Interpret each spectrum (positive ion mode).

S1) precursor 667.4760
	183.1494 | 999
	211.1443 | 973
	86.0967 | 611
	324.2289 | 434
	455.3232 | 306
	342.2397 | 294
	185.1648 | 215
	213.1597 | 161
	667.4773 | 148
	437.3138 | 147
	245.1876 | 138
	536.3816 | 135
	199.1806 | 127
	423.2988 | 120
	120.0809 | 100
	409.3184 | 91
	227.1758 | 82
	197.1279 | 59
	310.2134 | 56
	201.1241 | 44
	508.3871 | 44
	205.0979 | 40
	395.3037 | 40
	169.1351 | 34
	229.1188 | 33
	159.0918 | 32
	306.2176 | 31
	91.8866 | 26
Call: Fragments: 324.2289 C17H30N3O3+, 211.1443 C11H19N2O2+, 183.1494 C10H19N2O+, 86.0967 C5H12N+. Ion C34H63N6O7+, likely [M+H]+ of C34H62N6O7; structure open. RT 5.7 min.

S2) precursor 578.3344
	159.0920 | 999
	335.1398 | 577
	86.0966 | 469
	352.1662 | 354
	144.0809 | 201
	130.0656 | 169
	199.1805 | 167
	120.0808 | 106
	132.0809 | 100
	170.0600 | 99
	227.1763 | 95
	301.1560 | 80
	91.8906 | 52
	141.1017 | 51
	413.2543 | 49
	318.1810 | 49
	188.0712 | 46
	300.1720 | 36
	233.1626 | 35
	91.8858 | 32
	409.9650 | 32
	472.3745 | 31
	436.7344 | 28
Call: Peaks explained: 335.1398 C20H19N2O3+, 159.0920 C10H11N2+. Ion C32H44N5O5+, likely [M+H]+ of C32H43N5O5; structure open. Likely class: Polypeptides. RT 5.7 min.

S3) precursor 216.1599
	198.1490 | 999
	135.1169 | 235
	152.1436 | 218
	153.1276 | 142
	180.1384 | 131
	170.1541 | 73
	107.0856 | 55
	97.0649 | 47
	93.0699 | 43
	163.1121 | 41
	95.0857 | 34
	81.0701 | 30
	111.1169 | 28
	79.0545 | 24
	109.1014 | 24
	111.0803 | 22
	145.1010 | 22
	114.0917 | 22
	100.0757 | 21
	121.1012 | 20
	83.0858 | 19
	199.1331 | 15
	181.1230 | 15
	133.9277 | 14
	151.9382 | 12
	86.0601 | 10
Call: Fragments: 198.1490 C11H20NO2+, 135.1169 C10H15+. Ion C11H22NO3+, likely [M+H]+ of C11H21NO3; structure open. RT 5.7 min.
Ranked candidates for C11H21NO3 [M+H]+: 19% 11-amino-11-oxoundecanoic acid, NC(=O)CCCCCCCCCC(=O)O (in silico) | 3% 11-amino-2-oxoundecanoic acid, NCCCCCCCCCC(=O)C(=O)O | 78% other

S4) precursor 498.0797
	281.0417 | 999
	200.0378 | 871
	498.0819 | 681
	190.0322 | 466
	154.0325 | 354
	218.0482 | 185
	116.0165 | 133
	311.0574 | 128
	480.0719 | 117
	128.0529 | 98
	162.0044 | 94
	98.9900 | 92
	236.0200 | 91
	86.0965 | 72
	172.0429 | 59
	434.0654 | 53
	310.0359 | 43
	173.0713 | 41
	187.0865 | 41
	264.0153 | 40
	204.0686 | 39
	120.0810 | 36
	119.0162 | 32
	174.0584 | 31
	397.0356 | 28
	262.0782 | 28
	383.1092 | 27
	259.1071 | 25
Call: Fragment formulas: 480.0719 C18H13F3N7O4S+, 434.0654 C17H11F3N7O2S+, 187.0865 C11H11N2O+, 98.9900 C4H3OS+. Ion C18H15F3N7O5S+; neutral C18H14F3N7O5S, RDBE 14; structure open. RT 5.8 min.

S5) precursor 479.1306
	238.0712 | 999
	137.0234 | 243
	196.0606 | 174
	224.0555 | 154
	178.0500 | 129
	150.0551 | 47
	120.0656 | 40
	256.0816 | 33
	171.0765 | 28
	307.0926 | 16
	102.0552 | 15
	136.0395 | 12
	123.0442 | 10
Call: Main product ions: 238.0712 C11H12NO5+, 137.0234 C7H5O3+. The ion is C21H23N2O11+. Likely class: Peptidomimetics. RT 5.8 min.

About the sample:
Species: Escherichia coli
MS platform: Q Exactive
Preparation in this study: Culture extracts and standards analysed by LC-MS on a Q Exactive, native mode or chelomics mode with post-column metal (Fe, Cu, Zn) addition.
Material: culture extract
Method: chelomics with zinc
Strain: Nissle
Treatment: domoic acid
Study: 01212021 Chelomics-versus-native-metabolomics benchmarking data
Keywords: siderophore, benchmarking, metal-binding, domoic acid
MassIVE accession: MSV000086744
